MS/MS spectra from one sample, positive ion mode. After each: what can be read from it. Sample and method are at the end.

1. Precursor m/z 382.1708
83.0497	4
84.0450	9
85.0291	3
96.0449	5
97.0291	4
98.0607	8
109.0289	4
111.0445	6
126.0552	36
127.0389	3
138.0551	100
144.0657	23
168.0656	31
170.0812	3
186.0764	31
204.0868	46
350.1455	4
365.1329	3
Ion C15H28NO10+, likely [M+H]+ of C15H27NO10; structure open. Class: Organooxygen compounds. (p = 0.99). Observed at 1.1 min.
Fragment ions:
204.0868: C8H14NO5+ loss of C7H14O5
186.0764: C8H12NO4+ loss of C7H16O6
168.0656: C8H10NO3+
144.0657: C6H10NO3+
138.0551: C7H8NO2+
126.0552: C6H8NO2+
111.0445: C6H7O2+
109.0289: C6H5O2+
98.0607: C5H8NO+
96.0449: C5H6NO+
84.0450: C4H6NO+
83.0497: C5H7O+

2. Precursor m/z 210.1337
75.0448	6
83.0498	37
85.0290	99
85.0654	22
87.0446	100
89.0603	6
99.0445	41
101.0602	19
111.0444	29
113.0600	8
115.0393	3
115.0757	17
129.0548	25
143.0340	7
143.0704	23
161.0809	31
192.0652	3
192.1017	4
Composition C8H20NO5+; not identified further. Class: Organooxygen compounds. (p = 1.00). Observed at 1.2 min.
Fragment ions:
161.0809: C7H13O4+ loss of CH7NO
143.0704: C7H11O3+ loss of CH9NO2
129.0548: C6H9O3+ loss of C2H11NO2
115.0757: C6H11O2+ loss of C2H9NO3
113.0600: C6H9O2+ loss of C2H11NO3
111.0444: C6H7O2+ loss of C2H13NO3
101.0602: C5H9O2+ loss of C3H11NO3
99.0445: C5H7O2+ loss of C3H13NO3
89.0603: C4H9O2+ loss of C4H11NO3
87.0446: C4H7O2+ loss of C4H13NO3
85.0654: C5H9O+ loss of C3H11NO4
85.0290: C4H5O2+ loss of C4H15NO3
83.0498: C5H7O+ loss of C3H13NO4
75.0448: C3H7O2+ loss of C5H13NO3

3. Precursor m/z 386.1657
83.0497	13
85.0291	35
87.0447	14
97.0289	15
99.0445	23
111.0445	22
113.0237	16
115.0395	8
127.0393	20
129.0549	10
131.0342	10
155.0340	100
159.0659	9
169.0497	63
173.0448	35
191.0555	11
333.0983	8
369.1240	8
Ion C14H28NO11+, likely [M+NH4]+ of C14H24O11; structure open. Class: Organooxygen compounds. (p = 0.99). Observed at 1.3 min.
Fragment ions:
191.0555: C7H11O6+ loss of C7H17NO5
173.0448: C7H9O5+
169.0497: C8H9O4+
159.0659: C7H11O4+
155.0340: C7H7O4+
131.0342: C5H7O4+
129.0549: C6H9O3+
127.0393: C6H7O3+
115.0395: C5H7O3+
113.0237: C5H5O3+
111.0445: C6H7O2+
99.0445: C5H7O2+
97.0289: C5H5O2+
87.0447: C4H7O2+
85.0291: C4H5O2+
83.0497: C5H7O+

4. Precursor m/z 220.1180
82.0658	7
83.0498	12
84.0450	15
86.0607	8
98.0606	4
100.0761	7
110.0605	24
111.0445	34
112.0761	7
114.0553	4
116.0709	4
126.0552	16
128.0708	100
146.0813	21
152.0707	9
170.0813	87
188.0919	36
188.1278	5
Composition C9H18NO5+; not identified further. Class: Organooxygen compounds. (p = 1.00). Observed at 1.2 min.
Fragment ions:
188.0919: C8H14NO4+ loss of CH4O
170.0813: C8H12NO3+ loss of CH6O2
152.0707: C8H10NO2+ loss of CH8O3
146.0813: C6H12NO3+ loss of C3H6O2
128.0708: C6H10NO2+ loss of C3H8O3
126.0552: C6H8NO2+ loss of C3H10O3
116.0709: C5H10NO2+ loss of C4H8O3
114.0553: C5H8NO2+ loss of C4H10O3
112.0761: C6H10NO+ loss of C3H8O4
111.0445: C6H7O2+ loss of C3H11NO3
110.0605: C6H8NO+ loss of C3H10O4
100.0761: C5H10NO+ loss of C4H8O4
86.0607: C4H8NO+ loss of C5H10O4
84.0450: C4H6NO+ loss of C5H12O4
83.0498: C5H7O+ loss of C4H11NO4
82.0658: C5H8N+ loss of C4H10O5

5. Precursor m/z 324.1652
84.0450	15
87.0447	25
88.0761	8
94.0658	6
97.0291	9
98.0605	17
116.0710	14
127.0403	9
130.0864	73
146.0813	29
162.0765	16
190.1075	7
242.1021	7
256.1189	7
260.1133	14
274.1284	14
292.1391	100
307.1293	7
Ion C13H26NO8+, likely [M+H]+ of C13H25NO8; structure open. Class: Organooxygen compounds. (p = 0.98). Observed at 1.2 min.
Fragment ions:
292.1391: C12H22NO7+ loss of CH4O
274.1284: C12H20NO6+ loss of CH6O2
260.1133: C11H18NO6+ loss of C2H8O2
256.1189: C12H18NO5+ loss of CH8O3
190.1075: C8H16NO4+ loss of C5H10O4
162.0765: C6H12NO4+ loss of C7H14O4
146.0813: C6H12NO3+ loss of C7H14O5
130.0864: C6H12NO2+ loss of C7H14O6
127.0403: C6H7O3+ loss of C7H19NO5
116.0710: C5H10NO2+
98.0605: C5H8NO+
97.0291: C5H5O2+
94.0658: C6H8N+
88.0761: C4H10NO+
87.0447: C4H7O2+
84.0450: C4H6NO+

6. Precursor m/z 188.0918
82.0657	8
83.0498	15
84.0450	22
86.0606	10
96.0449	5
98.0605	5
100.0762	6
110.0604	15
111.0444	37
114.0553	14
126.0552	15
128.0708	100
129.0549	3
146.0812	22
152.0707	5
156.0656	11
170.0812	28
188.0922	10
Composition C8H14NO4+; not identified further. Class: Organooxygen compounds. May be an in-source fragment. (p = 1.00). Observed at 1.3 min.
Fragment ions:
188.0922: precursor
170.0812: C8H12NO3+ loss of H2O
156.0656: C7H10NO3+ loss of CH4O
152.0707: C8H10NO2+ loss of 2 H2O
146.0812: C6H12NO3+ loss of C2H2O
128.0708: C6H10NO2+ loss of C2H4O2
126.0552: C6H8NO2+ loss of C2H6O2
114.0553: C5H8NO2+ loss of C3H6O2
111.0444: C6H7O2+ loss of C2H7NO2
110.0604: C6H8NO+ loss of C2H6O3
100.0762: C5H10NO+ loss of C3H4O3
98.0605: C5H8NO+ loss of C3H6O3
96.0449: C5H6NO+ loss of C3H8O3
86.0606: C4H8NO+ loss of C4H6O3
84.0450: C4H6NO+ loss of C4H8O3
83.0498: C5H7O+ loss of C3H7NO3
82.0657: C5H8N+ loss of C3H6O4

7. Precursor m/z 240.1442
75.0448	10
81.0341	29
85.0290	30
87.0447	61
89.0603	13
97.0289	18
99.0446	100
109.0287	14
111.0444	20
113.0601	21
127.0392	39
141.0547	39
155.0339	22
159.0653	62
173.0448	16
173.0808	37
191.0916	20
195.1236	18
Composition C9H22NO6+; not identified further. (p = 1.00). Observed at 1.2 min.
Fragment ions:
195.1236: C8H19O5+ loss of CH3NO
191.0916: C8H15O5+ loss of CH7NO
173.0808: C8H13O4+ loss of CH9NO2
159.0653: C7H11O4+ loss of C2H11NO2
141.0547: C7H9O3+ loss of C2H13NO3
127.0392: C6H7O3+ loss of C3H15NO3
113.0601: C6H9O2+ loss of C3H13NO4
111.0444: C6H7O2+ loss of C3H15NO4
109.0287: C6H5O2+ loss of C3H17NO4
99.0446: C5H7O2+ loss of C4H15NO4
97.0289: C5H5O2+ loss of C4H17NO4
89.0603: C4H9O2+ loss of C5H13NO4
87.0447: C4H7O2+ loss of C5H15NO4
85.0290: C4H5O2+ loss of C5H17NO4
81.0341: C5H5O+ loss of C4H17NO5
75.0448: C3H7O2+ loss of C6H15NO4

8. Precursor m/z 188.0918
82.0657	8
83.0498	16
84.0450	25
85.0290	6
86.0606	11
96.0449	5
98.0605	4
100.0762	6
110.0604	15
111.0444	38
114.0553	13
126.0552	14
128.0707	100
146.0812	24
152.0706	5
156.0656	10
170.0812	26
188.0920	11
Composition C8H14NO4+; not identified further. Class: Organooxygen compounds. May be an in-source fragment. (p = 1.00). Observed at 1.2 min.
Fragment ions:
188.0920: precursor
170.0812: C8H12NO3+ loss of H2O
156.0656: C7H10NO3+ loss of CH4O
152.0706: C8H10NO2+ loss of 2 H2O
146.0812: C6H12NO3+ loss of C2H2O
128.0707: C6H10NO2+ loss of C2H4O2
126.0552: C6H8NO2+ loss of C2H6O2
114.0553: C5H8NO2+ loss of C3H6O2
111.0444: C6H7O2+ loss of C2H7NO2
110.0604: C6H8NO+ loss of C2H6O3
100.0762: C5H10NO+ loss of C3H4O3
98.0605: C5H8NO+ loss of C3H6O3
96.0449: C5H6NO+ loss of C3H8O3
86.0606: C4H8NO+ loss of C4H6O3
85.0290: C4H5O2+ loss of C4H9NO2
84.0450: C4H6NO+ loss of C4H8O3
83.0498: C5H7O+ loss of C3H7NO3
82.0657: C5H8N+ loss of C3H6O4

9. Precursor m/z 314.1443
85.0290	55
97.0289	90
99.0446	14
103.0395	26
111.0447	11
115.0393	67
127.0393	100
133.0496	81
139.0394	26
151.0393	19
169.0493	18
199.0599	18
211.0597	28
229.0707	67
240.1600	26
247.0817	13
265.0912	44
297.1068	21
Ion C11H24NO9+, likely [M+NH4]+ of C11H20O9; structure open. Class: Organooxygen compounds. (p = 0.97). Observed at 1.1 min.
Ranked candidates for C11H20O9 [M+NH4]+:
COC(=O)C1(OC)CC(O)C(O)C(C(O)C(O)CO)O1, p=19%
not listed, p=81%
Fragment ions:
247.0817: C10H15O7+ loss of CH9NO2
229.0707: C10H13O6+ loss of CH11NO3
199.0599: C9H11O5+ loss of C2H13NO4
169.0493: C8H9O4+ loss of C3H15NO5
151.0393: C8H7O3+ loss of C3H17NO6
139.0394: C7H7O3+ loss of C4H17NO6
133.0496: C5H9O4+ loss of C6H15NO5
127.0393: C6H7O3+ loss of C5H17NO6
115.0393: C5H7O3+ loss of C6H17NO6
111.0447: C6H7O2+
103.0395: C4H7O3+
99.0446: C5H7O2+
97.0289: C5H5O2+
85.0290: C4H5O2+

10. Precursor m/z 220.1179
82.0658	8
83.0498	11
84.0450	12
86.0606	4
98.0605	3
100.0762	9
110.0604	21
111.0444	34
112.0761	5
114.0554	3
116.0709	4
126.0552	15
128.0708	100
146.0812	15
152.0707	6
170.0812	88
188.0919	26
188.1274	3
Composition C9H18NO5+; not identified further. Class: Organooxygen compounds. (p = 1.00). Observed at 1.3 min.
Fragment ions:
188.0919: C8H14NO4+ loss of CH4O
170.0812: C8H12NO3+ loss of CH6O2
152.0707: C8H10NO2+ loss of CH8O3
146.0812: C6H12NO3+ loss of C3H6O2
128.0708: C6H10NO2+ loss of C3H8O3
126.0552: C6H8NO2+ loss of C3H10O3
112.0761: C6H10NO+ loss of C3H8O4
111.0444: C6H7O2+ loss of C3H11NO3
110.0604: C6H8NO+ loss of C3H10O4
100.0762: C5H10NO+ loss of C4H8O4
86.0606: C4H8NO+ loss of C5H10O4
84.0450: C4H6NO+ loss of C5H12O4
83.0498: C5H7O+ loss of C4H11NO4
82.0658: C5H8N+ loss of C4H10O5

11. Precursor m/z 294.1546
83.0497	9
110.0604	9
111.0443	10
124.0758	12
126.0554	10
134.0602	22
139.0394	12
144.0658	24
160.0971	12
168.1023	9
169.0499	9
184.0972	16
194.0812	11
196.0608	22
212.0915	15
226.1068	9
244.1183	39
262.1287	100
Ion C12H24NO7+, likely [M+H]+ of C12H23NO7; structure open. Class: Organooxygen compounds. (p = 0.96). Observed at 1.3 min.
Fragment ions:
262.1287: C11H20NO6+ loss of CH4O
244.1183: C11H18NO5+ loss of CH6O2
212.0915: C10H14NO4+ loss of C2H10O3
196.0608: C9H10NO4+ loss of C3H14O3
194.0812: C10H12NO3+ loss of C2H12O4
184.0972: C9H14NO3+ loss of C3H10O4
168.1023: C9H14NO2+ loss of C3H10O5
160.0971: C7H14NO3+ loss of C5H10O4
144.0658: C6H10NO3+ loss of C6H14O4
139.0394: C7H7O3+ loss of C5H17NO4
134.0602: C8H8NO+ loss of C4H16O6
126.0554: C6H8NO2+ loss of C6H16O5
124.0758: C7H10NO+ loss of C5H14O6
111.0443: C6H7O2+ loss of C6H17NO5
110.0604: C6H8NO+ loss of C6H16O6
83.0497: C5H7O+

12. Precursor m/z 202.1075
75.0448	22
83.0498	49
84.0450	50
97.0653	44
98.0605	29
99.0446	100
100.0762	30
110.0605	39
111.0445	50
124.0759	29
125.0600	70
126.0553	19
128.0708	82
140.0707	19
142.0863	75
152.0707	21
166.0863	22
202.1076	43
Composition C9H16NO4+; not identified further. May be an in-source fragment. (p = 1.00). Observed at 1.2 min.
Fragment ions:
202.1076: precursor
166.0863: C9H12NO2+ loss of 2 H2O
152.0707: C8H10NO2+ loss of CH6O2
142.0863: C7H12NO2+ loss of C2H4O2
140.0707: C7H10NO2+ loss of C2H6O2
128.0708: C6H10NO2+ loss of C3H6O2
126.0553: C6H8NO2+ loss of C3H8O2
125.0600: C7H9O2+ loss of C2H7NO2
124.0759: C7H10NO+ loss of C2H6O3
111.0445: C6H7O2+ loss of C3H9NO2
110.0605: C6H8NO+ loss of C3H8O3
100.0762: C5H10NO+ loss of C4H6O3
99.0446: C5H7O2+ loss of C4H9NO2
98.0605: C5H8NO+ loss of C4H8O3
97.0653: C6H9O+ loss of C3H7NO3
84.0450: C4H6NO+ loss of C5H10O3
83.0498: C5H7O+ loss of C4H9NO3
75.0448: C3H7O2+ loss of C6H9NO2

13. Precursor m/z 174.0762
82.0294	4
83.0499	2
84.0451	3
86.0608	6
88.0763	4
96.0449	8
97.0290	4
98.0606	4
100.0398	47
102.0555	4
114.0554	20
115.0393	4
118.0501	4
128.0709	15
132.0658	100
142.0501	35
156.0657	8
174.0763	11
Ion C7H12NO4+, likely [M+H]+ of C7H11NO4; structure open. (p = 0.95). Observed at 1.3 min.
Fragment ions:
174.0763: precursor
156.0657: C7H10NO3+ loss of H2O
142.0501: C6H8NO3+ loss of CH4O
132.0658: C5H10NO3+ loss of C2H2O
128.0709: C6H10NO2+ loss of CH2O2
118.0501: C4H8NO3+ loss of C3H4O
114.0554: C5H8NO2+ loss of C2H4O2
102.0555: C4H8NO2+ loss of C3H4O2
100.0398: C4H6NO2+ loss of C3H6O2
98.0606: C5H8NO+ loss of C2H4O3
97.0290: C5H5O2+ loss of C2H7NO2
96.0449: C5H6NO+ loss of C2H6O3
88.0763: C4H10NO+ loss of C3H2O3
86.0608: C4H8NO+ loss of C3H4O3
82.0294: C4H4NO+ loss of C3H8O3

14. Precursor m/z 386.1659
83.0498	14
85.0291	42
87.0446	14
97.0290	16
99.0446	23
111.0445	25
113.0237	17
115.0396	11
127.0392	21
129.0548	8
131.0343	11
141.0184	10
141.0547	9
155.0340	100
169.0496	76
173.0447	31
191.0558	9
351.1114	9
Ion C14H28NO11+, likely [M+NH4]+ of C14H24O11; structure open. Class: Organooxygen compounds. (p = 0.99). Observed at 1.2 min.
Fragment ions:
191.0558: C7H11O6+ loss of C7H17NO5
173.0447: C7H9O5+
169.0496: C8H9O4+
155.0340: C7H7O4+
141.0547: C7H9O3+
141.0184: C6H5O4+
131.0343: C5H7O4+
129.0548: C6H9O3+
127.0392: C6H7O3+
115.0396: C5H7O3+
113.0237: C5H5O3+
111.0445: C6H7O2+
99.0446: C5H7O2+
97.0290: C5H5O2+
87.0446: C4H7O2+
85.0291: C4H5O2+
83.0498: C5H7O+

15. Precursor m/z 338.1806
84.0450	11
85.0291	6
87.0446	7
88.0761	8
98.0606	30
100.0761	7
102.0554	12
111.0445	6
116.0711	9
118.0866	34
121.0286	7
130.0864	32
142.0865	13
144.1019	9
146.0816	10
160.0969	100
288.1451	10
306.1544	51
Ion C14H28NO8+, likely [M+H]+ of C14H27NO8; structure open. Class: Organooxygen compounds. (p = 0.99). Observed at 1.3 min.
Fragment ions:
288.1451: C13H22NO6+ loss of CH6O2
160.0969: C7H14NO3+ loss of C7H14O5
146.0816: C6H12NO3+ loss of C8H16O5
144.1019: C7H14NO2+ loss of C7H14O6
142.0865: C7H12NO2+ loss of C7H16O6
130.0864: C6H12NO2+
121.0286: C7H5O2+
118.0866: C5H12NO2+
116.0711: C5H10NO2+
111.0445: C6H7O2+
102.0554: C4H8NO2+
100.0761: C5H10NO+
98.0606: C5H8NO+
88.0761: C4H10NO+
87.0446: C4H7O2+
85.0291: C4H5O2+
84.0450: C4H6NO+

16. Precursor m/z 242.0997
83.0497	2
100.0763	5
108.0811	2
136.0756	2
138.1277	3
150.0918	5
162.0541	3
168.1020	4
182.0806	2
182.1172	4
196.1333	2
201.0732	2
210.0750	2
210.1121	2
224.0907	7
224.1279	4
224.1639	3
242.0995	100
Ion C9H17NNaO5+, likely [M+Na]+ of C9H17NO5; structure open. Class: Organooxygen compounds. Another ion of the same compound would help confirm this. (p = 0.93). Observed at 1.2 min.
Fragment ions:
242.0995: precursor
224.0907: C9H15NNaO4+ loss of H2O
210.0750: C8H13NNaO4+ loss of CH4O
201.0732: C7H14NaO5+ loss of C2H3N
168.1020: C9H14NO2+ loss of H3NaO3
150.0918: C9H12NO+ loss of H5NaO4
136.0756: C8H10NO+ loss of CH7NaO4
108.0811: C7H10N+ loss of C2H7NaO5
100.0763: C5H10NO+ loss of C4H7NaO4
83.0497: C5H7O+ loss of C4H10NNaO4

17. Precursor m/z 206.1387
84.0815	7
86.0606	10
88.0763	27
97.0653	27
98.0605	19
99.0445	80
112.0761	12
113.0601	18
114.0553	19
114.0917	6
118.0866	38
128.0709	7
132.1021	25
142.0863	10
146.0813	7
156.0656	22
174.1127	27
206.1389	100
Composition C9H20NO4+; not identified further. (p = 0.94). Observed at 1.1 min.
Fragment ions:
206.1389: precursor
174.1127: C8H16NO3+ loss of CH4O
146.0813: C6H12NO3+ loss of C3H8O
142.0863: C7H12NO2+ loss of C2H8O2
132.1021: C6H14NO2+ loss of C3H6O2
128.0709: C6H10NO2+ loss of C3H10O2
118.0866: C5H12NO2+ loss of C4H8O2
114.0917: C6H12NO+ loss of C3H8O3
113.0601: C6H9O2+ loss of C3H11NO2
112.0761: C6H10NO+ loss of C3H10O3
99.0445: C5H7O2+ loss of C4H13NO2
98.0605: C5H8NO+ loss of C4H12O3
97.0653: C6H9O+ loss of C3H11NO3
88.0763: C4H10NO+ loss of C5H10O3
86.0606: C4H8NO+ loss of C5H12O3
84.0815: C5H10N+ loss of C4H10O4

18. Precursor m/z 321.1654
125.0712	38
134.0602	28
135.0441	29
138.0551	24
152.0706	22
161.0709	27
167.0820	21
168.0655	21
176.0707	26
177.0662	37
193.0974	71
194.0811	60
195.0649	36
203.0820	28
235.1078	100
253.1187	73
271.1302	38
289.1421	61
Ion C13H25N2O7+, likely [M+H]+ of C13H24N2O7; structure open. (p = 0.91). Observed at 1.2 min.
Fragment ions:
271.1302: C12H19N2O5+ loss of CH6O2
253.1187: C12H17N2O4+ loss of CH8O3
235.1078: C12H15N2O3+ loss of CH10O4
203.0820: C11H11N2O2+ loss of C2H14O5
195.0649: C10H11O4+ loss of C3H14N2O3
194.0811: C10H12NO3+ loss of C3H13NO4
193.0974: C10H13N2O2+ loss of C3H12O5
176.0707: C10H10NO2+ loss of C3H15NO5
168.0655: C8H10NO3+ loss of C5H15NO4
167.0820: C8H11N2O2+ loss of C5H14O5
161.0709: C9H9N2O+ loss of C4H16O6
152.0706: C8H10NO2+ loss of C5H15NO5
138.0551: C7H8NO2+ loss of C6H17NO5
135.0441: C8H7O2+ loss of C5H18N2O5
134.0602: C8H8NO+ loss of C5H17NO6
125.0712: C6H9N2O+ loss of C7H16O6

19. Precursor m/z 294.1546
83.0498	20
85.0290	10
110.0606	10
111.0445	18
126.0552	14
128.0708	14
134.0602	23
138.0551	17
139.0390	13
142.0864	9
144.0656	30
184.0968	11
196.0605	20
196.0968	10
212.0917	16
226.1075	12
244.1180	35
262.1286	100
Composition C12H24NO7+; not identified further. Class: Organooxygen compounds. (p = 1.00). Observed at 1.2 min.
Fragment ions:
262.1286: C11H20NO6+ loss of CH4O
244.1180: C11H18NO5+ loss of CH6O2
226.1075: C11H16NO4+ loss of CH8O3
212.0917: C10H14NO4+ loss of C2H10O3
196.0968: C10H14NO3+ loss of C2H10O4
196.0605: C9H10NO4+ loss of C3H14O3
184.0968: C9H14NO3+ loss of C3H10O4
144.0656: C6H10NO3+ loss of C6H14O4
142.0864: C7H12NO2+ loss of C5H12O5
139.0390: C7H7O3+ loss of C5H17NO4
138.0551: C7H8NO2+ loss of C5H16O5
134.0602: C8H8NO+ loss of C4H16O6
128.0708: C6H10NO2+ loss of C6H14O5
126.0552: C6H8NO2+ loss of C6H16O5
111.0445: C6H7O2+ loss of C6H17NO5
110.0606: C6H8NO+ loss of C6H16O6
85.0290: C4H5O2+
83.0498: C5H7O+

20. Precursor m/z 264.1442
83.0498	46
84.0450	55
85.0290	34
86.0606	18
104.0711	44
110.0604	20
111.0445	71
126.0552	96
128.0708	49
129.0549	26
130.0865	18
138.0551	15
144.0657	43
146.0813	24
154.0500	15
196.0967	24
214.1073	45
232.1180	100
Ion C11H22NO6+, likely [M+H]+ of C11H21NO6; structure open. Class: Organooxygen compounds. (p = 0.98). Observed at 1.2 min.
Fragment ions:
232.1180: C10H18NO5+ loss of CH4O
214.1073: C10H16NO4+ loss of CH6O2
196.0967: C10H14NO3+ loss of CH8O3
146.0813: C6H12NO3+ loss of C5H10O3
144.0657: C6H10NO3+ loss of C5H12O3
138.0551: C7H8NO2+ loss of C4H14O4
130.0865: C6H12NO2+ loss of C5H10O4
129.0549: C6H9O3+ loss of C5H13NO3
128.0708: C6H10NO2+ loss of C5H12O4
126.0552: C6H8NO2+ loss of C5H14O4
111.0445: C6H7O2+ loss of C5H15NO4
110.0604: C6H8NO+ loss of C5H14O5
104.0711: C4H10NO2+ loss of C7H12O4
86.0606: C4H8NO+ loss of C7H14O5
85.0290: C4H5O2+ loss of C7H17NO4
84.0450: C4H6NO+ loss of C7H16O5
83.0498: C5H7O+ loss of C6H15NO5

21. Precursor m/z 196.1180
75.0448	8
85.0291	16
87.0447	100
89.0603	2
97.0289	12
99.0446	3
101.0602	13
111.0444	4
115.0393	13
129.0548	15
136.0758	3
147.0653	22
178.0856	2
Composition C7H18NO5+; not identified further. Class: Organooxygen compounds. (p = 1.00). Observed at 1.1 min.
Fragment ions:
147.0653: C6H11O4+ loss of CH7NO
129.0548: C6H9O3+ loss of CH9NO2
115.0393: C5H7O3+ loss of C2H11NO2
111.0444: C6H7O2+ loss of CH11NO3
101.0602: C5H9O2+ loss of C2H9NO3
97.0289: C5H5O2+ loss of C2H13NO3
87.0447: C4H7O2+ loss of C3H11NO3
85.0291: C4H5O2+ loss of C3H13NO3
75.0448: C3H7O2+ loss of C4H11NO3

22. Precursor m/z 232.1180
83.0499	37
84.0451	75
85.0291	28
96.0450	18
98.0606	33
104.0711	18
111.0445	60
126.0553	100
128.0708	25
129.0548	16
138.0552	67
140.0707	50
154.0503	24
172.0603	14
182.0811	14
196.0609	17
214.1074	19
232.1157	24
Composition C10H18NO5+; not identified further. (p = 1.00). Observed at 1.3 min.
Fragment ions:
214.1074: C10H16NO4+ loss of H2O
182.0811: C9H12NO3+ loss of CH6O2
172.0603: C7H10NO4+ loss of C3H8O
154.0503: C7H8NO3+ loss of C3H10O2
140.0707: C7H10NO2+ loss of C3H8O3
138.0552: C7H8NO2+ loss of C3H10O3
129.0548: C6H9O3+ loss of C4H9NO2
128.0708: C6H10NO2+ loss of C4H8O3
126.0553: C6H8NO2+ loss of C4H10O3
111.0445: C6H7O2+ loss of C4H11NO3
104.0711: C4H10NO2+ loss of C6H8O3
98.0606: C5H8NO+ loss of C5H10O4
96.0450: C5H6NO+ loss of C5H12O4
85.0291: C4H5O2+ loss of C6H13NO3
84.0451: C4H6NO+ loss of C6H12O4
83.0499: C5H7O+ loss of C5H11NO4

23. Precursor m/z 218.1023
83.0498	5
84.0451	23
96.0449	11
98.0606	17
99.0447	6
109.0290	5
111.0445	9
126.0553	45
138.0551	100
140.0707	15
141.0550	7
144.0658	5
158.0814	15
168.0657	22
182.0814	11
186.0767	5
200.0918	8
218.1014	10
Composition C9H16NO5+; not identified further. (p = 1.00). Observed at 1.3 min.
Fragment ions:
218.1014: precursor
200.0918: C9H14NO4+ loss of H2O
186.0767: C8H12NO4+ loss of CH4O
182.0814: C9H12NO3+ loss of 2 H2O
168.0657: C8H10NO3+ loss of CH6O2
158.0814: C7H12NO3+ loss of C2H4O2
144.0658: C6H10NO3+ loss of C3H6O2
141.0550: C7H9O3+ loss of C2H7NO2
140.0707: C7H10NO2+ loss of C2H6O3
138.0551: C7H8NO2+ loss of C2H8O3
126.0553: C6H8NO2+ loss of C3H8O3
111.0445: C6H7O2+ loss of C3H9NO3
109.0290: C6H5O2+ loss of C3H11NO3
99.0447: C5H7O2+ loss of C4H9NO3
98.0606: C5H8NO+ loss of C4H8O4
96.0449: C5H6NO+ loss of C4H10O4
84.0451: C4H6NO+ loss of C5H10O4
83.0498: C5H7O+ loss of C4H9NO4

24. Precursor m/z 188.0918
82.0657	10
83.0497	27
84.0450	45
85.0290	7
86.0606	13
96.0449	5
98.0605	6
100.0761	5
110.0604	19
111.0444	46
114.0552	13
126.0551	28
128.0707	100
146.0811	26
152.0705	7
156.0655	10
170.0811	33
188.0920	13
Composition C8H14NO4+; not identified further. Class: Organooxygen compounds. May be an in-source fragment. (p = 1.00). Observed at 1.1 min.
Fragment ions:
188.0920: precursor
170.0811: C8H12NO3+ loss of H2O
156.0655: C7H10NO3+ loss of CH4O
152.0705: C8H10NO2+ loss of 2 H2O
146.0811: C6H12NO3+ loss of C2H2O
128.0707: C6H10NO2+ loss of C2H4O2
126.0551: C6H8NO2+ loss of C2H6O2
114.0552: C5H8NO2+ loss of C3H6O2
111.0444: C6H7O2+ loss of C2H7NO2
110.0604: C6H8NO+ loss of C2H6O3
100.0761: C5H10NO+ loss of C3H4O3
98.0605: C5H8NO+ loss of C3H6O3
96.0449: C5H6NO+ loss of C3H8O3
86.0606: C4H8NO+ loss of C4H6O3
85.0290: C4H5O2+ loss of C4H9NO2
84.0450: C4H6NO+ loss of C4H8O3
83.0497: C5H7O+ loss of C3H7NO3
82.0657: C5H8N+ loss of C3H6O4

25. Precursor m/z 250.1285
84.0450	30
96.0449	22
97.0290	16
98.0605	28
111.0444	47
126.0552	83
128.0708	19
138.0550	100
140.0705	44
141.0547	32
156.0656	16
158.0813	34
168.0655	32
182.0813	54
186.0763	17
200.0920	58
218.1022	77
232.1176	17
Ion C10H20NO6+, likely [M+H]+ of C10H19NO6; structure open. Class: Organooxygen compounds. (p = 0.96). Observed at 1.2 min.
Fragment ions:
218.1022: C9H16NO5+ loss of CH4O
200.0920: C9H14NO4+ loss of CH6O2
186.0763: C8H12NO4+ loss of C2H8O2
182.0813: C9H12NO3+ loss of CH8O3
168.0655: C8H10NO3+ loss of C2H10O3
158.0813: C7H12NO3+ loss of C3H8O3
156.0656: C7H10NO3+ loss of C3H10O3
141.0547: C7H9O3+ loss of C3H11NO3
140.0705: C7H10NO2+ loss of C3H10O4
138.0550: C7H8NO2+ loss of C3H12O4
128.0708: C6H10NO2+ loss of C4H10O4
126.0552: C6H8NO2+ loss of C4H12O4
111.0444: C6H7O2+ loss of C4H13NO4
98.0605: C5H8NO+ loss of C5H12O5
97.0290: C5H5O2+ loss of C5H15NO4
96.0449: C5H6NO+ loss of C5H14O5
84.0450: C4H6NO+ loss of C6H14O5

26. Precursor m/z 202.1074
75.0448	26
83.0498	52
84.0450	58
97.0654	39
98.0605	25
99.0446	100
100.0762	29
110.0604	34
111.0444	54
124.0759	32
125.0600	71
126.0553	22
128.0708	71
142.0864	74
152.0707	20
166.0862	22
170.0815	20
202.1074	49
Composition C9H16NO4+; not identified further. May be an in-source fragment. (p = 1.00). Observed at 1.1 min.
Fragment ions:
202.1074: precursor
170.0815: C8H12NO3+ loss of CH4O
166.0862: C9H12NO2+ loss of 2 H2O
152.0707: C8H10NO2+ loss of CH6O2
142.0864: C7H12NO2+ loss of C2H4O2
128.0708: C6H10NO2+ loss of C3H6O2
126.0553: C6H8NO2+ loss of C3H8O2
125.0600: C7H9O2+ loss of C2H7NO2
124.0759: C7H10NO+ loss of C2H6O3
111.0444: C6H7O2+ loss of C3H9NO2
110.0604: C6H8NO+ loss of C3H8O3
100.0762: C5H10NO+ loss of C4H6O3
99.0446: C5H7O2+ loss of C4H9NO2
98.0605: C5H8NO+ loss of C4H8O3
97.0654: C6H9O+ loss of C3H7NO3
84.0450: C4H6NO+ loss of C5H10O3
83.0498: C5H7O+ loss of C4H9NO3
75.0448: C3H7O2+ loss of C6H9NO2

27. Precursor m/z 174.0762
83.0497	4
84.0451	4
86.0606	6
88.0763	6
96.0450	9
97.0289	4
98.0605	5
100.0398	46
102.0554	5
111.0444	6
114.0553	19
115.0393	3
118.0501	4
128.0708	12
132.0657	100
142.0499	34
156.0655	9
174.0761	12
Ion C7H12NO4+, likely [M+H]+ of C7H11NO4; structure open. (p = 0.91). Observed at 1.2 min.
Fragment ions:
174.0761: precursor
156.0655: C7H10NO3+ loss of H2O
142.0499: C6H8NO3+ loss of CH4O
132.0657: C5H10NO3+ loss of C2H2O
128.0708: C6H10NO2+ loss of CH2O2
118.0501: C4H8NO3+ loss of C3H4O
114.0553: C5H8NO2+ loss of C2H4O2
111.0444: C6H7O2+ loss of CH5NO2
102.0554: C4H8NO2+ loss of C3H4O2
100.0398: C4H6NO2+ loss of C3H6O2
98.0605: C5H8NO+ loss of C2H4O3
96.0450: C5H6NO+ loss of C2H6O3
88.0763: C4H10NO+ loss of C3H2O3
86.0606: C4H8NO+ loss of C3H4O3

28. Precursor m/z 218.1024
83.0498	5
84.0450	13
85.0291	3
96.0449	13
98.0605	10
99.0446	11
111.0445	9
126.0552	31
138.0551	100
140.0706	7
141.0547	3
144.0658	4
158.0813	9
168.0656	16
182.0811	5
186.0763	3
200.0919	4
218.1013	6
Composition C9H16NO5+; not identified further. Class: Organooxygen compounds. (p = 1.00). Observed at 1.2 min.
Fragment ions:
218.1013: precursor
182.0811: C9H12NO3+ loss of 2 H2O
168.0656: C8H10NO3+ loss of CH6O2
158.0813: C7H12NO3+ loss of C2H4O2
144.0658: C6H10NO3+ loss of C3H6O2
140.0706: C7H10NO2+ loss of C2H6O3
138.0551: C7H8NO2+ loss of C2H8O3
126.0552: C6H8NO2+ loss of C3H8O3
111.0445: C6H7O2+ loss of C3H9NO3
99.0446: C5H7O2+ loss of C4H9NO3
98.0605: C5H8NO+ loss of C4H8O4
96.0449: C5H6NO+ loss of C4H10O4
84.0450: C4H6NO+ loss of C5H10O4
83.0498: C5H7O+ loss of C4H9NO4

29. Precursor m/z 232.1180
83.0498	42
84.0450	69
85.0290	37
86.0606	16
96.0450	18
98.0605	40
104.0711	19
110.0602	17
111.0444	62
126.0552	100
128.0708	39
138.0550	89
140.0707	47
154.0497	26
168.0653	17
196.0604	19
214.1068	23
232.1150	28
Composition C10H18NO5+; not identified further. (p = 1.00). Observed at 1.2 min.
Fragment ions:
168.0653: C8H10NO3+ loss of C2H8O2
154.0497: C7H8NO3+ loss of C3H10O2
140.0707: C7H10NO2+ loss of C3H8O3
138.0550: C7H8NO2+ loss of C3H10O3
128.0708: C6H10NO2+ loss of C4H8O3
126.0552: C6H8NO2+ loss of C4H10O3
111.0444: C6H7O2+ loss of C4H11NO3
110.0602: C6H8NO+ loss of C4H10O4
104.0711: C4H10NO2+ loss of C6H8O3
98.0605: C5H8NO+ loss of C5H10O4
96.0450: C5H6NO+ loss of C5H12O4
86.0606: C4H8NO+ loss of C6H10O4
85.0290: C4H5O2+ loss of C6H13NO3
84.0450: C4H6NO+ loss of C6H12O4
83.0498: C5H7O+ loss of C5H11NO4

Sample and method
Source given for the study: environmental samples
MS platform: Q Exactive
Study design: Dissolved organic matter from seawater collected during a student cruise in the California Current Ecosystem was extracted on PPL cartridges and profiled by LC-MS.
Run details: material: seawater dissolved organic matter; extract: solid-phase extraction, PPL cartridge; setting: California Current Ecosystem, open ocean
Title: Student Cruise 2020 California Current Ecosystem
Keywords: DOM, Ocean, CCE
Accession: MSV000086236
